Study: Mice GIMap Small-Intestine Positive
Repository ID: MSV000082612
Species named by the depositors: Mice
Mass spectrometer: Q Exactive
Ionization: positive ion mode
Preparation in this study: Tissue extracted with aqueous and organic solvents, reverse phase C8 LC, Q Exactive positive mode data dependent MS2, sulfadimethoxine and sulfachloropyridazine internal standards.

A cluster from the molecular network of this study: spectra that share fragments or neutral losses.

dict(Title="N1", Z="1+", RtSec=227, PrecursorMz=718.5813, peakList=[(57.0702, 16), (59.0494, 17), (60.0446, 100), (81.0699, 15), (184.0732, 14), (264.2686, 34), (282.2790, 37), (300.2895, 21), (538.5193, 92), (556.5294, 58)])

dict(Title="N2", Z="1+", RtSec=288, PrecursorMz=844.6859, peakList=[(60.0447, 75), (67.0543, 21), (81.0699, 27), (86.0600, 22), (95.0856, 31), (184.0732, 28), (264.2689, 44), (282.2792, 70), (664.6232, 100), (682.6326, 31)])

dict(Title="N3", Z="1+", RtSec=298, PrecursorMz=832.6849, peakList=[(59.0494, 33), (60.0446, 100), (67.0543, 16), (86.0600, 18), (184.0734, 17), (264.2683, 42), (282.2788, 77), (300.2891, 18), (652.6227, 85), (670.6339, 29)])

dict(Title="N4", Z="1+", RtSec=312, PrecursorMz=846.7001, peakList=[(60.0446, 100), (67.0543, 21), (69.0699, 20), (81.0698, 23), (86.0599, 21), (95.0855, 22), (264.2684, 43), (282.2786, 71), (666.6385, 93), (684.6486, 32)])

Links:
N3 vs N1: delta m/z 114.1036, +C7H14O
N4 vs N1: delta m/z 128.1188, +C8H16O
N4 vs N2: delta m/z 2.0142, +H2

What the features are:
N1: C40H80NO9+; most likely C40H79NO9 as [M+H]+. No structure assigned. Likely class: Fatty Acyls.
N3: C47H94NO10+; most likely C47H93NO10 as [M+H]+. No structure assigned. Likely class: Sphingolipids.
N4: [M+H]+ of HexCer 42:0;O4, C48H95NO10.
N2: C48H94NO10+; most likely C48H93NO10 as [M+H]+. No structure assigned. Likely class: Sphingolipids.
